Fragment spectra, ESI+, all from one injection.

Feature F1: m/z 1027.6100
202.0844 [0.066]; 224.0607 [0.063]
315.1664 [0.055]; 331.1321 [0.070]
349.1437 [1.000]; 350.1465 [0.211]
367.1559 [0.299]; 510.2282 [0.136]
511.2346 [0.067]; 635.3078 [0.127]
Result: No confident match or formula. RT = 4.5 min

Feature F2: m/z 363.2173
137.0597 [0.563] = C8H9O2+; 147.1168 [1.000] = C11H15+
161.1327 [0.490] = C12H17+; 173.0960 [0.490] = C12H13O+ (C9H18O4 lost)
177.0912 [0.493] = C11H13O2+ (C10H18O3 lost); 189.1275 [0.767] = C13H17O+ (C8H14O4 lost)
267.1740 [0.576] = C19H23O+ (C2H8O4 lost); 285.1845 [0.625] = C19H25O2+ (C2H6O3 lost)
303.1952 [0.584] = C19H27O3+ (C2H4O2 lost); 345.2061 [0.487] = C21H29O4+ (H2O lost)
Result: Ion C21H31O5+, likely [M+H]+ of C21H30O5; structure open. RT = 4.6 min

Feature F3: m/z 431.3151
81.0700 [0.186] = C6H9+; 95.0856 [0.215] = C7H11+
107.0855 [0.163] = C8H11+; 133.0648 [1.000] = C9H9O+
159.1170 [0.248] = C12H15+; 337.2523 [0.221] = C24H33O+ (C3H10O3 lost)
355.2638 [0.482] = C24H35O2+ (C3H8O2 lost); 373.2737 [0.300] = C24H37O3+ (C3H6O lost)
413.3041 [0.288] = C27H41O3+ (H2O lost); 431.3174 [0.230] = precursor
Result: Ion formula C27H43O4+; adduct and structure open. RT = 4.6 min

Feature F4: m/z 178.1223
58.0656 [0.177] = C3H8N+ (C8H8O lost); 59.0497 [0.021] = C3H7O+ (C8H9N lost)
59.0735 [0.015]; 91.0543 [0.088] = C7H7+ (C4H9NO lost)
95.0855 [0.012]; 119.0492 [0.390] = C8H7O+ (C3H9N lost)
120.0526 [0.033]; 133.1011 [0.010]
149.0234 [0.031]; 178.1227 [1.000] = precursor
Result: Ion formula C11H16NO+; adduct and structure open. RT = 4.6 min.
Structure candidates for C11H16NO [M]+, most likely first: (3-formylphenyl)methyl-trimethylazanium, C[N+](C)(C)Cc1cccc(C=O)c1 (0.31); (2-formylphenyl)methyl-trimethylazanium, C[N+](C)(C)Cc1ccccc1C=O (0.27); trimethyl(phenacyl)azanium, C[N+](C)(C)CC(=O)c1ccccc1 (0.16); (4-formylphenyl)methyl-trimethylazanium, C[N+](C)(C)Cc1ccc(C=O)cc1 (0.04); none of these (0.22)

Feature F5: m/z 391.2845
71.0860 [0.181] = C5H11+; 95.0857 [0.153] = C7H11+
149.0235 [1.000] = C8H5O3+; 159.1171 [0.215] = C12H15+
337.2523 [0.260] = C24H33O+ (3 H2O lost); 349.1423 [0.162]
355.2637 [0.737] = C24H35O2+ (2 H2O lost); 356.2668 [0.228]
357.2790 [0.260]; 373.2741 [0.231] = C24H37O3+ (H2O lost)
Result: Ion formula C24H39O4+; adduct and structure open. RT = 4.7 min

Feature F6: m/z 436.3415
81.0701 [0.542] = C6H9+; 95.0856 [0.573] = C7H11+
107.0854 [0.526] = C8H11+; 109.1012 [0.594] = C8H13+
121.1010 [0.506]; 145.1012 [0.604] = C11H13+
309.2572 [1.000] = C23H33+ (C3H13NO4 lost); 355.2632 [0.718] = C24H35O2+ (C2H11NO2 lost)
373.2743 [0.959] = C24H37O3+ (C2H9NO lost); 436.3414 [0.470] = precursor
Result: Ion formula C26H46NO4+; adduct and structure open. RT = 4.7 min

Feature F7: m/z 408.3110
145.1012 [0.390] = C11H13+; 149.1326 [0.151] = C11H17+
309.2571 [1.000] = C23H33+ (CH9NO4 lost); 310.2604 [0.269]
337.2525 [0.262] = C24H33O+ (H9NO3 lost); 355.2635 [0.750] = C24H35O2+ (2 H2O + NH3 lost)
356.2668 [0.228]; 373.2740 [0.795] = C24H37O3+ (H2O + NH3 lost)
374.2773 [0.229]; 391.2844 [0.223] = C24H39O4+ (NH3 lost)
Result: Level 3: C24H38O4 | [M+NH4]+ | 12-Ketolithocholic acid or isomer | C1CC2C3CCC4CC(O)CCC4(C)C3CC(=O)C2(C)C1C(C)CCC(=O)O. RT = 4.7 min

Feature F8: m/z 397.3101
81.0701 [0.279] = C6H9+; 95.0856 [0.259] = C7H11+
107.0856 [0.167] = C8H11+; 109.1013 [0.256] = C8H13+
145.1012 [0.220] = C11H13+; 147.1166 [0.203] = C11H15+
159.1171 [0.332] = C12H15+; 161.1327 [0.205] = C12H17+
173.1330 [0.177] = C13H17+; 397.3103 [1.000] = precursor
Result: Ion formula C27H41O2+; adduct and structure open. May be an in-source fragment. RT = 4.8 min

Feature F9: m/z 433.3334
81.0701 [0.426] = C6H9+; 95.0856 [0.577] = C7H11+
107.0856 [0.391] = C8H11+; 109.1012 [0.421] = C8H13+
121.1012 [0.429]; 147.1168 [0.371] = C11H15+
159.1169 [0.505] = C12H15+; 161.1326 [0.417] = C12H17+
397.3110 [1.000] = C27H41O2+ (2 H2O lost); 415.3221 [0.480] = C27H43O3+ (H2O lost)
Result: Ion formula C27H45O4+; adduct and structure open. RT = 4.8 min

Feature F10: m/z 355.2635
95.0856 [0.130] = C7H11+; 109.1013 [0.127] = C8H13+
145.1012 [0.420] = C11H13+; 147.1170 [0.139] = C11H15+
149.1326 [0.161] = C11H17+; 159.1170 [0.133] = C12H15+ (C12H20O2 lost)
309.2570 [0.670] = C23H33+ (CH2O2 lost); 310.2604 [0.169]
337.2528 [0.169] = C24H33O+ (H2O lost); 355.2635 [1.000] = precursor
Result: Ion formula C24H35O2+; adduct and structure open. Class: Steroids and steroid derivatives. RT = 4.8 min

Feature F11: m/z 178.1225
58.0656 [0.169] = C3H8N+ (C8H8O lost); 59.0496 [0.029] = C3H7O+ (C8H9N lost)
59.0735 [0.013]; 91.0543 [0.100] = C7H7+ (C4H9NO lost)
107.0855 [0.011]; 119.0492 [0.396] = C8H7O+ (C3H9N lost)
120.0525 [0.032]; 121.1012 [0.011]
149.0233 [0.032]; 178.1227 [1.000] = precursor
Result: Ion formula C11H16NO+; adduct and structure open. RT = 4.8 min.
Structure candidates for C11H16NO [M]+, most likely first: (3-formylphenyl)methyl-trimethylazanium, C[N+](C)(C)Cc1cccc(C=O)c1 (0.31); (2-formylphenyl)methyl-trimethylazanium, C[N+](C)(C)Cc1ccccc1C=O (0.27); trimethyl(phenacyl)azanium, C[N+](C)(C)CC(=O)c1ccccc1 (0.16); (4-formylphenyl)methyl-trimethylazanium, C[N+](C)(C)Cc1ccc(C=O)cc1 (0.04); none of these (0.22)

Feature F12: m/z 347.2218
165.0911 [1.000] = C10H13O2+ (C11H18O2 lost); 166.0945 [0.103]
177.0911 [0.128] = C11H13O2+ (C10H18O2 lost); 177.1273 [0.114] = C12H17O+ (C9H14O3 lost)
203.1066 [0.484] = C13H15O2+ (C8H16O2 lost); 205.1223 [0.132] = C13H17O2+ (C8H14O2 lost)
217.1225 [0.112] = C14H17O2+ (C7H14O2 lost); 311.1997 [0.173] = C21H27O2+ (2 H2O lost)
329.2109 [0.291] = C21H29O3+ (H2O lost); 347.2219 [0.215] = precursor
Result: Ion formula C21H31O4+; adduct and structure open. RT = 4.8 min

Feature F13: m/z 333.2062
95.0856 [0.045] = C7H11+; 149.0962 [0.060] = C10H13O+ (C10H16O3 lost)
151.0755 [1.000] = C9H11O2+ (C11H18O2 lost); 152.0788 [0.100]
177.0911 [0.116] = C11H13O2+ (C9H16O2 lost); 191.1067 [0.421] = C12H15O2+ (C8H14O2 lost)
192.1100 [0.068]; 205.1224 [0.093] = C13H17O2+ (C7H12O2 lost)
315.1954 [0.063] = C20H27O3+ (H2O lost); 333.2050 [0.084] = precursor
Result: Ion formula C20H29O4+; adduct and structure open. RT = 4.9 min

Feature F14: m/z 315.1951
149.0962 [0.401] = C10H13O+ (C10H14O2 lost); 171.0804 [0.278] = C12H11O+ (C8H16O2 lost)
175.1117 [0.141] = C12H15O+ (C8H12O2 lost); 213.1274 [0.135] = C15H17O+ (C5H10O2 lost)
227.1432 [0.533] = C16H19O+ (C4H8O2 lost); 255.1378 [0.110] = C17H19O2+ (C3H8O lost)
269.1897 [1.000] = C19H25O+ (CH2O2 lost); 270.1930 [0.217]
297.1844 [0.113] = C20H25O2+ (H2O lost); 315.1952 [0.604] = precursor
Result: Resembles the [M+H-H2O]+ spectrum of 9-hydroxy-1,4a-dimethyl-7-propan-2-yl-2,3,4,9,10,10a-hexahydrophenanthrene-1-carboxylic acid (CC(C)c1ccc2c(c1)C(O)CC1C(C)(C(=O)O)CCCC21C, m/z 299.2006); the precursor differs by +O. Ion formula C20H27O3+. Reads as an extra oxygen (hydroxylated or oxidized form). The formula is firmer than the structure. RT = 4.9 min

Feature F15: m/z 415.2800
81.0700 [0.059]; 95.0855 [0.060] = C7H11+
119.0855 [0.160] = C9H11+; 121.1011 [0.054]
135.1167 [0.074] = C10H15+; 147.1168 [0.058] = C11H15+
161.1325 [0.061] = C12H17+; 339.2685 [0.057] = C24H35O+ (H5NaO3 lost)
357.2789 [0.419]; 415.2816 [1.000] = precursor
Result: [M+Na]+ of C24H40O4. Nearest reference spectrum ChenoDeoxyCholic acid, C12C(O)CC3CC(O)CCC3(C)C1CCC1(C)C(C(C)CCC(=O)O)CCC21; the fit is partial, so an isomer is as likely. Alternative with the same formula: CC(CCC(=O)O)C1CCC2C3CCC4C(O)C(O)CCC4(C)C3CCC12C. RT = 5.0 min

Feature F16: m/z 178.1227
58.0656 [0.188] = C3H8N+ (C8H8O lost); 59.0496 [0.024] = C3H7O+ (C8H9N lost)
81.0701 [0.013]; 91.0542 [0.095] = C7H7+ (C4H9NO lost)
95.0854 [0.017] = C7H11+ (C4H5NO lost); 119.0491 [0.414] = C8H7O+ (C3H9N lost)
120.0525 [0.033]; 121.1011 [0.013]
149.0234 [0.036]; 178.1226 [1.000] = precursor
Result: Ion formula C11H16NO+; adduct and structure open. RT = 5.0 min.
Structure candidates for C11H16NO [M]+, most likely first: (3-formylphenyl)methyl-trimethylazanium, C[N+](C)(C)Cc1cccc(C=O)c1 (0.31); (2-formylphenyl)methyl-trimethylazanium, C[N+](C)(C)Cc1ccccc1C=O (0.27); trimethyl(phenacyl)azanium, C[N+](C)(C)CC(=O)c1ccccc1 (0.16); (4-formylphenyl)methyl-trimethylazanium, C[N+](C)(C)Cc1ccc(C=O)cc1 (0.04); none of these (0.22)

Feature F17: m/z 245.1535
69.0702 [0.067] = C5H9+ (C11H12O2 lost); 81.0701 [0.126] = C6H9+ (C10H12O2 lost)
95.0855 [0.061] = C7H11+ (C9H10O2 lost); 137.0963 [0.049] = C9H13O+ (C7H8O lost)
145.1005 [0.044] = C11H13+ (C5H8O2 lost); 149.0962 [1.000] = C10H13O+ (C6H8O lost)
150.0993 [0.114]; 201.1272 [0.096] = C14H17O+ (C2H4O lost)
227.1436 [0.155] = C16H19O+ (H2O lost); 245.1538 [0.241] = precursor
Result: Ion formula C16H21O2+; adduct and structure open. Class: Benzopyrans. RT = 5.0 min

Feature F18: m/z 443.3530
69.0702 [0.074] = C5H9+; 81.0700 [0.105] = C6H9+
95.0855 [0.104] = C7H11+; 107.0856 [0.079] = C8H11+
109.1012 [0.172] = C8H13+; 121.1012 [0.085]
149.0961 [1.000] = C10H13O+; 150.0995 [0.135]
189.1273 [0.136] = C13H17O+; 425.3445 [0.099]
Result: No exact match. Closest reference: 11-oxo-alpha-amyrin, CC1CCC2(C)CCC3(C)C(=CC(=O)C4C5(C)CCC(O)C(C)(C)C5CCC43C)C2C1C ([M+H]+ 441.3727), shifted by +1.9793 (+O -CH2). Likely C29H46O3, observed as [M+H]+. The scaffold is a hypothesis. RT = 5.0 min

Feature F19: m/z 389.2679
81.0701 [0.467] = C6H9+; 95.0856 [0.390] = C7H11+
137.0597 [1.000] = C8H9O2+; 163.0754 [0.315] = C10H11O2+
165.0911 [0.303] = C10H13O2+; 177.0912 [0.866] = C11H13O2+
191.1067 [0.430] = C12H15O2+ (C12H22O2 lost); 371.2573 [0.377] = C24H35O3+ (H2O lost)
371.2960 [0.245]; 389.2693 [0.324] = precursor
Result: Ion formula probably C24H37O4+. RT = 5.1 min

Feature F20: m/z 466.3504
81.0701 [0.849] = C6H9+; 93.0702 [0.499] = C7H9+
95.0855 [1.000] = C7H11+; 104.1070 [0.636]
107.0855 [0.647] = C8H11+; 109.1013 [0.782] = C8H13+
121.1011 [0.529]; 149.0963 [0.598] = C10H13O+
151.0755 [0.770] = C9H11O2+; 413.3062 [0.864] = C27H41O3+ (2 H2O + NH3 lost)
Result: Ion formula C27H48NO5+; adduct and structure open. RT = 5.1 min

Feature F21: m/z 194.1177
58.0656 [0.139] = C3H8N+ (C8H8O2 lost); 81.0700 [0.038] = C6H9+ (C5H7NO2 lost)
89.0597 [0.044]; 95.0492 [0.066] = C6H7O+ (C5H9NO lost)
107.9599 [0.048]; 109.9586 [0.041]
135.0440 [0.425] = C8H7O2+ (C3H9N lost); 136.0476 [0.040]
167.0704 [0.098]; 194.1175 [1.000] = precursor
Result: Ion formula C11H16NO2+; adduct and structure open. RT = 5.1 min

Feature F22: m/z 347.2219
149.0961 [0.094] = C10H13O+ (C11H18O3 lost); 165.0910 [1.000] = C10H13O2+ (C11H18O2 lost)
177.0911 [0.112] = C11H13O2+ (C10H18O2 lost); 177.1273 [0.097] = C12H17O+ (C9H14O3 lost)
203.1065 [0.446] = C13H15O2+ (C8H16O2 lost); 205.1222 [0.132] = C13H17O2+ (C8H14O2 lost)
217.1225 [0.100] = C14H17O2+ (C7H14O2 lost); 311.1998 [0.130] = C21H27O2+ (2 H2O lost)
329.2107 [0.251] = C21H29O3+ (H2O lost); 347.2219 [0.166] = precursor
Result: Ion C21H31O4+, likely [M+H]+ of C21H30O4; structure open. RT = 5.1 min.
Structure candidates for C21H30O4 [M+H]+, most likely first: Cc1c(C)c2c(c(C)c1O)C=CC(C)(CCCC(C)CCC(=O)O)O2 (in silico) (0.13); none of these (0.87)

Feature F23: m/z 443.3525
69.0702 [0.061] = C5H9+; 81.0701 [0.081] = C6H9+
95.0855 [0.086] = C7H11+; 109.1012 [0.076] = C8H13+
123.1168 [0.063] = C9H15+; 149.0962 [1.000] = C10H13O+
150.0995 [0.119]; 165.0911 [0.176] = C10H13O2+
425.3418 [0.134] = C29H45O2+ (H2O lost); 426.3450 [0.044]
Result: Ion formula C29H47O3+; adduct and structure open. RT = 5.2 min

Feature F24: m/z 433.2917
69.0702 [0.238] = C5H9+; 81.0701 [0.318] = C6H9+
93.0699 [0.179] = C7H9+; 95.0856 [0.366] = C7H11+
107.0855 [0.233] = C8H11+; 109.1012 [0.229] = C8H13+
119.0856 [0.381] = C9H11+; 149.0962 [0.178] = C10H13O+
165.0911 [1.000] = C10H13O2+; 179.0703 [0.538] = C10H11O3+
Result: Ion formula C26H41O5+; adduct and structure open. RT = 5.3 min

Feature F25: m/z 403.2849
81.0700 [0.037]; 95.0855 [0.042] = C7H11+
149.0962 [0.042] = C10H13O+; 151.0754 [1.000] = C9H11O2+
152.0787 [0.093]; 177.0910 [0.073] = C11H13O2+
191.1066 [0.331] = C12H15O2+; 192.1099 [0.038]
205.1224 [0.151] = C13H17O2+ (C12H22O2 lost); 403.2833 [0.046] = precursor
Result: Ion formula C25H39O4+; adduct and structure open. RT = 5.4 min

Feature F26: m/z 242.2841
57.0704 [0.365] = C4H9+ (C12H27N lost); 69.0703 [0.019] = C5H9+ (C11H27N lost)
70.0655 [0.015]; 71.0858 [0.273] = C5H11+ (C11H25N lost)
83.0857 [0.017] = C6H11+ (C10H25N lost); 84.0809 [0.018]
85.1013 [0.188] = C6H13+ (C10H23N lost); 200.2008 [0.240]
201.2043 [0.053]; 242.2843 [1.000] = precursor
Result: Ion formula C16H36N+; adduct and structure open. RT = 5.5 min

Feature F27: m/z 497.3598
89.0598 [0.075]; 103.0392 [0.036] = C4H7O3+
207.0991 [0.112] = C10H16NaO3+; 345.2411 [0.050]
379.1335 [0.104]; 409.1253 [0.063]
461.3381 [0.084]; 479.3496 [0.474] = C30H48NaO3+ (H2O lost)
480.3533 [0.153]; 497.3613 [1.000] = precursor
Result: Ion C30H50NaO4+, likely [M+Na]+ of C30H50O4; structure open. RT = 5.5 min

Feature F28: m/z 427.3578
69.0702 [0.253] = C5H9+; 81.0701 [0.406] = C6H9+
83.0857 [0.214] = C6H11+; 95.0856 [0.454] = C7H11+
109.1012 [0.391] = C8H13+; 149.0962 [0.620] = C10H13O+
149.1327 [0.208] = C11H17+; 165.0911 [1.000] = C10H13O2+
205.1224 [0.251] = C13H17O2+; 427.3583 [0.465] = precursor
Result: Ion formula C29H47O2+; adduct and structure open. RT = 5.5 min

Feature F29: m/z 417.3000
81.0700 [0.111] = C6H9+; 95.0855 [0.115] = C7H11+
149.0963 [0.100] = C10H13O+; 164.0830 [0.081]
165.0911 [1.000] = C10H13O2+; 177.0912 [0.103] = C11H13O2+
191.1064 [0.095] = C12H15O2+; 205.1224 [0.165] = C13H17O2+
399.2878 [0.133] = C26H39O3+ (H2O lost); 417.2987 [0.083] = precursor
Result: Ion formula C26H41O4+; adduct and structure open. Class: Prenol lipids. RT = 5.6 min

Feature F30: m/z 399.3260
69.0703 [0.481] = C5H9+; 81.0701 [0.992] = C6H9+
93.0699 [0.382] = C7H9+; 95.0856 [1.000] = C7H11+
107.0855 [0.717] = C8H11+; 109.1013 [0.866] = C8H13+
121.1012 [0.590]; 123.1169 [0.472] = C9H15+
135.1168 [0.539] = C10H15+; 149.1326 [0.460] = C11H17+
Result: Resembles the [M+H-H2O]+ spectrum of 24(S)-hydroxycholesterol (CC(C)C(O)CCC(C)C1CCC2C3CC=C4CC(O)CCC4(C)C3CCC12C, m/z 385.3465); the precursor differs by +O -H2. Ion formula C27H43O2+. Suggests CH2 oxidized to a carbonyl. The formula is firmer than the structure. RT = 5.6 min

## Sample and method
Organism or sample type: Rattus norvegicus
Mass spectrometer: Q Exactive
Material: feces
Data set: ONR RatStudy
MassIVE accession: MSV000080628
